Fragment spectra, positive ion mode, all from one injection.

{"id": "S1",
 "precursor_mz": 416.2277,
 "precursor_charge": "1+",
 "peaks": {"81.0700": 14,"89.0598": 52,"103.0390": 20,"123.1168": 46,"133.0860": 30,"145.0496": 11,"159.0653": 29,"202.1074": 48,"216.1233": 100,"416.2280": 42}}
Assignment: Ion C20H34NO8+, likely [M+H]+ of C20H33NO8; structure open. tR 2.7 min.
Peaks: 81.0700: C6H9+ | 89.0598: C4H9O2+ | 103.0390: C4H7O3+ | 123.1168: C9H15+ | 145.0496: C6H9O4+ | 159.0653: C7H11O4+ | 202.1074: C9H16NO4+ | 216.1233: C10H18NO4+ | 416.2280: precursor

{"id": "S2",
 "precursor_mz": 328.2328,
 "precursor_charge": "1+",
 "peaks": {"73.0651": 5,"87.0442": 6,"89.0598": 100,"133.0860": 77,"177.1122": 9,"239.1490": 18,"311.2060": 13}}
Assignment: Ion C14H34NO7+, likely [M+NH4]+ of C14H30O7; structure open. Class: Organooxygen compounds. tR 2.7 min.
Peaks: 73.0651: C4H9O+ | 87.0442: C4H7O2+ | 89.0598: C4H9O2+ | 177.1122: C8H17O4+ | 239.1490: C10H23O6+ (C4H11NO lost) | 311.2060: C14H31O7+ (NH3 lost)
Ranked candidates for C14H30O7 [M+NH4]+: CCOCCOCCOCCOCCOCCOCCO (0.48) | CCC(O)COCCOCCOCCOCCOCCO (0.03) | something else (0.49)

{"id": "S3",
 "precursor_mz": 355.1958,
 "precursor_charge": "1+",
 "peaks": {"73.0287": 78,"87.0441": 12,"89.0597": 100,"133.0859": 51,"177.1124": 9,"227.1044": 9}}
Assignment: Ion C15H31O9+, likely [M+H]+ of C15H30O9; structure open. Class: Carboxylic acids and derivatives. tR 2.6 min.
Peaks: 73.0287: C3H5O2+ | 87.0441: C4H7O2+ | 89.0597: C4H9O2+ | 177.1124: C8H17O4+
Ranked candidates for C15H30O9 [M+H]+: O=COCCOCCOCCOCCOCCOCCOCCO (in silico) (0.22) | something else (0.78)

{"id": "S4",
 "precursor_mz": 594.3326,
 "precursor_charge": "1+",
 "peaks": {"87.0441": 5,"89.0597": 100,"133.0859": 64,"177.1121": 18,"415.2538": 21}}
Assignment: Ion C24H52NO15+, likely [M+NH4]+ of C24H48O15; structure open. Class: Organooxygen compounds. tR 2.5 min.
Peaks: 87.0441: C4H7O2+ | 89.0597: C4H9O2+ | 177.1121: C8H17O4+ | 415.2538: C18H39O10+
Ranked candidates for C24H48O15 [M+NH4]+: OCCOCCOCCOCCOCCOCCOCCOCCOCCOC1OC(CO)C(O)C(O)C1O (in silico) (0.21) | something else (0.79)

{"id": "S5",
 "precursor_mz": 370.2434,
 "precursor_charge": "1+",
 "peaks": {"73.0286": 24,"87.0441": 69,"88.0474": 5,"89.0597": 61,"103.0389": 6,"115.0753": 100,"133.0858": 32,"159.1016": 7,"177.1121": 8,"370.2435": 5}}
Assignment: Ion C16H36NO8+, likely [M+NH4]+ of C16H32O8; structure open. tR 2.8 min.
Peaks: 73.0286: C3H5O2+ | 87.0441: C4H7O2+ | 89.0597: C4H9O2+ | 103.0389: C4H7O3+ | 115.0753: C6H11O2+ | 159.1016: C8H15O3+ | 177.1121: C8H17O4+ | 370.2435: precursor

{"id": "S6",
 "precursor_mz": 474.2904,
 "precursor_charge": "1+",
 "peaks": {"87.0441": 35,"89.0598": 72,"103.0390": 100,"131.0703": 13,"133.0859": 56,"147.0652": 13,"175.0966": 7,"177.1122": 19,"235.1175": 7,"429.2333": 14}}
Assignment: Ion C20H44NO11+, likely [M+NH4]+ of C20H40O11; structure open. tR 2.6 min.
Peaks: 87.0441: C4H7O2+ | 89.0598: C4H9O2+ | 103.0390: C4H7O3+ | 131.0703: C6H11O3+ | 147.0652: C6H11O4+ | 175.0966: C8H15O4+ | 177.1122: C8H17O4+ | 235.1175: C10H19O6+ | 429.2333: C18H37O11+ (C2H7N lost)
Ranked candidates for C20H40O11 [M+NH4]+: CCOC(=O)COCCOCCOCCOCCOCCOCCOCCOCCO (in silico) (0.19) | something else (0.81)

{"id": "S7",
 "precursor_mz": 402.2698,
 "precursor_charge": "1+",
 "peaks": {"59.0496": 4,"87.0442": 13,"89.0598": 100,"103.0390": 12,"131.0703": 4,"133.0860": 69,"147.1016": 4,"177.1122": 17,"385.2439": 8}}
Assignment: Ion C17H40NO9+, likely [M+NH4]+ of C17H36O9; structure open. Class: Organooxygen compounds. tR 2.7 min.
Peaks: 59.0496: C3H7O+ | 87.0442: C4H7O2+ | 89.0598: C4H9O2+ | 103.0390: C4H7O3+ | 131.0703: C6H11O3+ | 147.1016: C7H15O3+ | 177.1122: C8H17O4+ | 385.2439: C17H37O9+ (NH3 lost)
Ranked candidates for C17H36O9 [M+NH4]+: COCCOCCOCCOCCOCCOCCOCCOCCO (0.23) | OCCOCCOCCOCCCOCCOCCOCCOCCO (in silico) (0.06) | OCCOCCOCCCOCCOCCOCCOCCOCCO (in silico) (0.03) | something else (0.68)

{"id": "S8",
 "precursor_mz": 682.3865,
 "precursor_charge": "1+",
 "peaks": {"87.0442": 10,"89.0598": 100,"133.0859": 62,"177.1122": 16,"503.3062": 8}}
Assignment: Ion C28H60NO17+, likely [M+NH4]+ of C28H56O17; structure open. Class: Organooxygen compounds. tR 2.7 min.
Peaks: 87.0442: C4H7O2+ | 89.0598: C4H9O2+ | 177.1122: C8H17O4+ | 503.3062: C22H47O12+
Ranked candidates for C28H56O17 [M+NH4]+: OCCOCCOCCOCCOCCOCCOCCOCCOCCOCCOCCOC1OC(CO)C(O)C(O)C1O (in silico) (0.16) | something else (0.84)

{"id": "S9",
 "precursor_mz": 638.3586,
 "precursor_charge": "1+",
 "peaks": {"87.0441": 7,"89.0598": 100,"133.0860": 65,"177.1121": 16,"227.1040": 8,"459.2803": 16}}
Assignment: Ion C26H56NO16+, likely [M+NH4]+ of C26H52O16; structure open. Class: Organooxygen compounds. tR 2.6 min.
Peaks: 87.0441: C4H7O2+ | 89.0598: C4H9O2+ | 177.1121: C8H17O4+ | 459.2803: C20H43O11+
Ranked candidates for C26H52O16 [M+NH4]+: OCCOCCOCCOCCOCCOCCOCCOCCOCCOCCOC1OC(CO)C(O)C(O)C1O (in silico) (0.18) | OCCOCCOCCOCCOCCOCCOCCOCCOCCOCCOCC1OC(O)C(O)C(O)C1O (0.04) | something else (0.78)

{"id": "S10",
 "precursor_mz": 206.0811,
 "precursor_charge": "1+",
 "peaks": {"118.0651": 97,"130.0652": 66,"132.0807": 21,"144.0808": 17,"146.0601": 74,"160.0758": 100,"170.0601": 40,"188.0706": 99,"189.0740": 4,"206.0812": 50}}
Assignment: Indolelactic acid, C11H11NO3, [M+H]+, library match (level 2). SMILES O=C(O)C(O)Cc1c[nH]c2ccccc12. Compound class: Indoles and derivatives. tR 2.8 min.
Peaks: 118.0651: C8H8N+ from *c1c[nH]c2ccccc12 | 130.0652: C9H8N+ indolylmethyl (quinolinium) | 132.0807: C9H10N+ from *Cc1c[nH]c2ccccc12 | 144.0808: C10H10N+ (CH2O3 lost) | 146.0601: C9H8NO+ (C2H4O2 lost) | 160.0758: C10H10NO+ (CH2O2 lost) | 170.0601: C11H8NO+ (2 H2O lost) | 188.0706: C11H10NO2+ (H2O lost) | 206.0812: precursor

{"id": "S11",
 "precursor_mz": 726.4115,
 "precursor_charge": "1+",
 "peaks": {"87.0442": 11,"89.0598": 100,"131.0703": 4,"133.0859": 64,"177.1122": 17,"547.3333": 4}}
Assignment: Ion C30H64NO18+, likely [M+NH4]+ of C30H60O18; structure open. Class: Organooxygen compounds. tR 2.8 min.
Peaks: 87.0442: C4H7O2+ | 89.0598: C4H9O2+ | 131.0703: C6H11O3+ | 177.1122: C8H17O4+ | 547.3333: C24H51O13+
Ranked candidates for C30H60O18 [M+NH4]+: OCCOCCOCCOCCOCCOCCOCCOCCOCCOCCOCCOCCOC1OC(CO)C(O)C(O)C1O (in silico) (0.18) | something else (0.82)

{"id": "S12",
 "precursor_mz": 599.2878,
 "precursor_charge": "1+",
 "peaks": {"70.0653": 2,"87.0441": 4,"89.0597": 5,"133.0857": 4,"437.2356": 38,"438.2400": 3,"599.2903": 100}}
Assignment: Ion C24H48NaO15+, likely [M+Na]+ of C24H48O15; structure open. Class: Organooxygen compounds. This ion alone may not settle the call. tR 2.5 min.
Peaks: 87.0441: C4H7O2+ | 89.0597: C4H9O2+ | 437.2356: C18H38NaO10+ | 599.2903: precursor

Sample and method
Sample origin: Homo sapiens
MS platform: Q Exactive
Study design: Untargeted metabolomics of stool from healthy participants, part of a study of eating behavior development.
This injection: material: stool; extract: ethanol-water (9:1); clinical group: healthy; method: C18 RP-UHPLC, Q Exactive, positive mode
Data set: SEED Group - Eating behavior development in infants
Keywords: Metabolomics
Repository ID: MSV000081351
